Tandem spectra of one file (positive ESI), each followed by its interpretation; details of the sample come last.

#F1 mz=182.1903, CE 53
55.055,37 = C4H7+
71.949,1
83.086,27 = C6H11+ (C6H13N lost)
92.004,1
100.112,18 = C6H14N+ (C6H10 lost)
136.076,2
141.127,1
161.165,1
182.191,100 = C12H24N+ (precursor)
Result: Ion formula C12H24N+; adduct and structure open. It comes off at 229 s.

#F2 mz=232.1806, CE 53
54.034,3
68.050,35 = C4H6N+
83.061,4 = C4H7N2+
92.005,3
93.058,8
94.065,16 = C6H8N+
95.061,81 = C5H7N2+
138.128,11 = C9H16N+ (C5H6N2 lost)
150.128,13 = C10H16N+ (C4H6N2 lost)
151.133,3
162.102,6 = C9H12N3+ (C5H10 lost)
232.181,100 = C14H22N3+ (precursor)
Result: Ion C14H22N3+, likely [M+H]+ of C14H21N3; structure open. It comes off at 230 s.

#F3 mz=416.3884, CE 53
55.055,4 = C4H7+
67.055,3 = C5H7+
69.070,3 = C5H9+
70.065,2 = C4H8N+
79.054,3 = C6H7+
81.070,2 = C6H9+
84.081,5 = C5H10N+
91.054,8 = C7H7+
92.002,4
93.070,3 = C7H9+
105.070,5 = C8H9+
107.086,2 = C8H11+
108.081,3 = C7H10N+
110.097,5 = C7H12N+
117.070,2 = C9H9+
119.086,2 = C9H11+
131.086,2 = C10H11+
187.148,3 = C14H19+
210.222,10 = C14H28N+
262.217,7 = C17H28NO+
404.756,2
416.389,100 = C28H50NO+ (precursor)
Result: C28H50NO+ fits the precursor and fragments; [M+H]+ of C28H49NO. Structure not assigned. It comes off at 233 s.

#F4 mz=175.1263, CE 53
53.002,1
58.995,2
75.026,100 = C3H7S+
84.081,1
101.038,1
112.926,1
175.127,26 = C8H19N2S+ (precursor)
Result: Ion C8H19N2S+, likely [M+H]+ of C8H18N2S; structure open. It comes off at 236 s.

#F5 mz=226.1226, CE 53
70.065,1 = C4H8N+
83.077,1
91.054,2 = C7H7+
92.004,5
93.863,1
112.092,1
115.054,3 = C9H7+
118.001,1
128.062,10 = C10H8+•
129.070,17 = C10H9+ (C5H7NO lost)
165.070,2 = C13H9+ (C2H7NO lost)
167.073,2
170.096,4 = C12H12N+ (C3H4O lost)
182.097,2 = C13H12N+ (C2H4O lost)
192.081,2 = C14H10N+ (CH6O lost)
193.089,5 = C14H11N+•
198.091,3 = C13H12NO+ (C2H4 lost)
210.092,2 = C14H12NO+ (CH4 lost)
226.123,100 = C15H16NO+ (precursor)
Result: Ion C15H16NO+, likely [M+H]+ of C15H15NO; structure open. It comes off at 239 s.

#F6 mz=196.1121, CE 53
58.065,3 = C3H8N+
91.054,3 = C7H7+
91.999,3
92.005,3
115.054,6 = C9H7+ (C5H7N lost)
128.062,2 = C10H8+•
134.912,1
136.964,1
141.070,10 = C11H9+ (C3H5N lost)
153.057,2 = C11H7N+•
154.065,3 = C11H8N+ (C3H6 lost)
155.061,3
156.082,1
167.073,10 = C12H9N+•
168.081,7 = C12H10N+ (C2H4 lost)
180.081,2 = C13H10N+ (CH4 lost)
194.096,2
196.112,100 = C14H14N+ (precursor)
Result: Ion formula C14H14N+; adduct and structure open. It comes off at 242 s.

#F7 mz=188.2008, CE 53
57.070,40 = C4H9+
58.066,81 = C3H8N+
64.927,60
71.085,43 = C5H11+
76.076,100 = C3H10NO+
91.031,15
123.964,38
129.091,38
188.201,51 = C11H26NO+ (precursor)
Result: Ion C11H26NO+, likely [M+H]+ of C11H25NO; structure open. It comes off at 252 s.
Chance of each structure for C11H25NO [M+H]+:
51% CCCCC(CC)COCCCN
7% 3-(octan-3-ylamino)propan-1-ol, CCCCCC(CC)NCCCO
6% CCCCCC(CC)NCC(C)O (in silico)
36% not listed

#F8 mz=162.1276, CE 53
58.066,20 = C3H8N+
58.995,17
73.011,6
76.021,4
83.950,3
86.990,4
99.026,6
116.053,4
146.097,43 = C10H12N+ (CH4 lost)
147.104,14 = C10H13N+•
151.063,6
162.128,100 = C11H16N+ (precursor)
Result: Ion formula C11H16N+; adduct and structure open. It comes off at 252 s.

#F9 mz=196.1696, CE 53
58.065,33 = C3H8N+
59.050,45 = C3H7O+
64.077,4
72.954,5
79.054,10 = C6H7+
81.070,6 = C6H9+
82.065,6 = C5H8N+
91.054,11 = C7H7+
92.004,23
93.070,9 = C7H9+
96.081,7 = C6H10N+
105.070,12 = C8H9+ (C4H13NO lost)
121.101,31 = C9H13+ (C3H9NO lost)
122.097,15 = C8H12N+ (C4H10O lost)
138.128,100 = C9H16N+ (C3H6O lost)
162.862,5
178.159,10 = C12H20N+ (H2O lost)
180.879,6
196.170,85 = C12H22NO+ (precursor)
Result: Ion formula C12H22NO+; adduct and structure open. It comes off at 259 s.

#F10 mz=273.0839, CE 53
55.030,4 = C2H3N2+
67.029,2
82.040,4 = C3H4N3+
92.024,2
94.040,6 = C4H4N3+
110.035,15 = C4H4N3O+
119.035,12 = C5H3N4+
137.046,100 = C5H5N4O+
138.031,1
Result: Ion formula C10H9N8O2+; adduct and structure open. It comes off at 268 s.

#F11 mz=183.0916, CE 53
53.905,1
58.065,2
97.862,2
108.970,2
115.054,43 = C9H7+ (C3H4N2 lost)
128.062,2
140.050,2 = C10H6N+ (C2H5N lost)
142.065,2 = C10H8N+ (C2H3N lost)
155.086,2
168.069,5 = C11H8N2+•
183.092,100 = C12H11N2+ (precursor)
Result: Harman, C12H10N2, [M+H]+, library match (level 2). SMILES Cc1nccc2c1[nH]c1ccccc12. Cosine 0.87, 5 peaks. It comes off at 269 s.

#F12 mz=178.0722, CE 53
55.029,7 = C2H3N2+
67.029,3
82.040,5 = C3H4N3+ (C4H4N2O lost)
92.024,3
94.040,7 = C4H4N3+ (C3H4N2O lost)
110.035,14 = C4H4N3O+ (C3H4N2 lost)
112.051,1
119.035,13 = C5H3N4+ (C2H5NO lost)
137.046,100 = C5H5N4O+ (C2H3N lost)
138.030,1
Result: Ion formula C7H8N5O+; adduct and structure open. Likely class: Imidazopyrimidines. It comes off at 272 s.

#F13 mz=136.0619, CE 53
50.006,2
55.029,3 = C2H3N2+ (C3H3N3 lost)
67.029,4 = C3H3N2+ (C2H3N3 lost)
92.003,2
92.024,9 = C4H2N3+ (CH4N2 lost)
94.040,5 = C4H4N3+ (CH2N2 lost)
110.035,4
119.035,22 = C5H3N4+ (NH3 lost)
136.062,100 = C5H6N5+ (precursor)
Result: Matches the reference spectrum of Adenine. Formula C5H5N5, ion [M+H]+, structure Nc1nc[nH]c2ncnc1-2. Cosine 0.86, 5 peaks. It comes off at 275 s.

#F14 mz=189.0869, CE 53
56.050,12 = C3H6N+
58.995,4
82.085,1
83.060,5 = C4H7N2+
84.045,100 = C4H6NO+
85.011,1
92.002,1
101.071,3 = C4H9N2O+ (C3H4O3 lost)
102.055,2 = C4H8NO2+ (C3H5NO2 lost)
107.146,1
129.066,3 = C5H9N2O2+ (C2H4O2 lost)
130.050,89 = C5H8NO3+ (C2H5NO lost)
147.077,4 = C5H11N2O3+ (C2H2O lost)
148.043,6
171.076,2 = C7H11N2O3+ (H2O lost)
172.061,6 = C7H10NO4+ (NH3 lost)
Result: Level 2: Aceglutamide | C7H12N2O4 | [M+H]+ | CC(O)=NC(CCC(=N)O)C(=O)O. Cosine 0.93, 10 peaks. It comes off at 281 s.

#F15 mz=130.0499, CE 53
53.002,2
56.050,1
57.070,11
60.056,2
70.029,4 = C3H4NO+ (C2H4O2 lost)
70.065,2
71.013,80 = C3H3O2+ (C2H5NO lost)
72.016,2
74.096,9
84.045,7 = C4H6NO+ (CH2O2 lost)
84.081,5
85.040,6
88.039,100 = C3H6NO2+ (C2H2O lost)
88.112,2
92.005,4
Result: Ion formula C5H8NO3+; adduct and structure open. May be an in-source fragment. It comes off at 282 s.

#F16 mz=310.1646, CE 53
65.039,16 = C5H5+
76.031,4
79.054,4 = C6H7+
89.039,11 = C7H5+
91.054,55 = C7H7+ benzyl/tropylium
107.049,7 = C7H7O+
115.055,6 = C9H7+
118.041,9
119.049,23 = C8H7O+
121.029,4 = C7H5O2+
132.021,4
134.037,4
135.044,7 = C8H7O2+
136.062,6
137.066,4
147.044,19 = C9H7O2+ coumaroyl acylium
149.024,6 = C8H5O3+
163.039,4 = C9H7O3+ caffeoyl acylium
175.039,30
207.065,26 = C11H11O4+
251.092,100 = C13H15O5+ (C3H9N lost)
310.166,43 = C16H24NO5+ (precursor)
Result: Putatively Sinapine (C16H24NO5, [M]+): COc1cc(C=CC(=O)OCC[N+](C)(C)C)cc(OC)c1O. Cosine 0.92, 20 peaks. It comes off at 285 s.

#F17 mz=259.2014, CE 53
86.097,100 = C5H12N+
94.095,7
94.102,7
139.056,7
146.118,27 = C7H16NO2+
195.088,9
259.203,17 = C13H27N2O3+ (precursor)
Result: Ion formula C13H27N2O3+; adduct and structure open. Likely class: Carboxylic acids and derivatives. It comes off at 288 s.
Chance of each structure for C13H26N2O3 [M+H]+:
13% Leu-leu-ome, COC(=O)C(CC(C)C)NC(=O)C(N)CC(C)C
87% not listed

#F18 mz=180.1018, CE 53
55.937,2
59.049,2
79.054,3
91.054,7 = C7H7+ (C3H7NO2 lost)
92.110,4
93.045,4
93.058,2
93.070,5 = C7H9+ (C3H5NO2 lost)
95.049,8 = C6H7O+ (C4H7NO lost)
103.054,37 = C8H7+ (C2H7NO2 lost)
119.050,2
120.081,100 = C8H10N+ (C2H4O2 lost)
121.040,5
121.065,3
122.097,17 = C8H12N+ (C2H2O2 lost)
139.050,9
144.871,2
156.184,2
180.102,6 = C10H14NO2+ (precursor)
Result: Ion C10H14NO2+, likely [M+H]+ of C10H13NO2; structure open. It comes off at 291 s.
Chance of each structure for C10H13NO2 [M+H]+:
38% Methyl l-phenylalaninate, COC(=O)C(N)Cc1ccccc1
62% not listed

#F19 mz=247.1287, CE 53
55.055,24 = C4H7+
56.050,14 = C3H6N+
60.045,8 = C2H6NO+
65.039,7 = C5H5+
67.042,6
67.054,9 = C5H7+
74.024,9 = C2H4NO2+
80.049,9 = C5H6N+
82.065,100 = C5H8N+
100.076,7 = C5H10NO+
111.044,5 = C6H7O2+
124.076,23 = C7H10NO+
128.071,22 = C6H10NO2+
141.102,16 = C7H13N2O+
142.086,6 = C7H12NO2+
169.097,11 = C8H13N2O2+ (C2H6O3 lost)
170.081,10 = C8H12NO3+ (C2H7NO2 lost)
183.113,9 = C9H15N2O2+ (CH2O2 + H2O lost)
187.093,5
187.108,24 = C8H15N2O3+ (C2H4O2 lost)
211.108,7 = C10H15N2O3+ (2 H2O lost)
229.118,32 = C10H17N2O4+ (H2O lost)
Result: Ion C10H19N2O5+, likely [M+H]+ of C10H18N2O5; structure open. It comes off at 291 s.
Chance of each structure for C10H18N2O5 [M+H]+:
13% CC(=O)NCC(O)CCC(NC(C)=O)C(=O)O (in silico)
87% not listed

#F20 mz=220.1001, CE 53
58.065,100 = C3H8N+
58.995,48 = C2H3S+
59.049,17 = C3H7O+
73.011,11 = C3H5S+
73.065,6 = C4H9O+
83.036,5
86.990,13 = C3H3OS+
96.044,5 = C5H6NO+
99.026,15 = C5H7S+
105.000,6 = C3H5O2S+
116.053,10 = C5H10NS+
150.886,5
162.059,100 = C6H12NO2S+ (C3H6O lost)
206.834,5
Result: Ion C9H18NO3S+, likely [M+H]+ of C9H17NO3S; structure open. It comes off at 291 s.

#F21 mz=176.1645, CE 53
58.066,6 = C3H8N+
60.081,30 = C3H10N+
68.050,10 = C4H6N+
82.065,6 = C5H8N+ (C4H14O2 lost)
92.004,6
94.065,11
95.060,41
104.107,100 = C5H14NO+ (C4H8O lost)
133.027,3
176.164,29 = C9H22NO2+ (precursor)
Result: Ion formula C9H22NO2+; adduct and structure open. It comes off at 292 s.
Chance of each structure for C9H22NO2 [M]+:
18% 2-(1-hydroxybutoxy)ethyl-trimethylazanium, CCCC(O)OCC[N+](C)(C)C
5% CC(C)(CO)OCC[N+](C)(C)C (in silico)
77% not listed

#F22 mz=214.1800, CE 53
55.055,15 = C4H7+
58.065,100 = C3H8N+
59.015,6
66.084,6
76.025,6
83.049,43 = C5H7O+
92.002,12
99.079,7
113.096,28 = C7H13O+
141.091,30 = C8H13O2+ (C4H11N lost)
214.180,16 = C12H24NO2+ (precursor)
Result: Ion C12H24NO2+, likely [M+H]+ of C12H23NO2; structure open. It comes off at 301 s.

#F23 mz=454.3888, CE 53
55.055,6 = C4H7+
56.058,1
57.034,6 = C3H5O+
57.070,1
58.065,2
60.081,11 = C3H10N+
61.085,2
67.054,2
69.070,3
83.086,1
84.081,5 = C5H10N+
85.028,100 = C4H5O2+
86.032,17
97.102,1
144.102,1
205.077,1
Result: Ion formula C27H52NO4+; adduct and structure open. Likely class: Fatty Acyls. It comes off at 304 s.

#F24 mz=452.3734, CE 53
53.003,1
55.055,10 = C4H7+
56.992,1
57.034,7 = C3H5O+
58.065,3
60.081,11 = C3H10N+
61.071,1
65.039,1
67.055,8 = C5H7+
69.070,6 = C5H9+
79.054,3
81.070,5 = C6H9+
83.086,3
84.081,4
85.029,100 = C4H5O2+
91.054,2
92.001,4
93.070,2
95.086,5 = C7H11+
97.102,1
144.102,3
452.374,87 = C27H50NO4+ (precursor)
Result: Ion formula C27H50NO4+; adduct and structure open. Likely class: Fatty Acyls. It comes off at 305 s.

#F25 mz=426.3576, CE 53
55.055,1
57.034,6 = C3H5O+
57.070,3
58.066,2
60.081,10 = C3H10N+
71.086,1
81.070,1
84.081,3
85.028,100 = C4H5O2+
86.032,2
87.033,1
144.102,2
Result: Ion formula C25H48NO4+; adduct and structure open. It comes off at 307 s.

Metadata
Organism: Mus musculus
Mass spectrometer: Thermo Q Exactive Orbitrap
Study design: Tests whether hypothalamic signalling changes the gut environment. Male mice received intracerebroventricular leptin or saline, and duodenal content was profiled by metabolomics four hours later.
Treatment: vehicle (saline)
Material: duodenum intestinal content
Time: 4 h after injection
Sample metadata: sample source: Intestinal content; treatment group: Vehicle
Study: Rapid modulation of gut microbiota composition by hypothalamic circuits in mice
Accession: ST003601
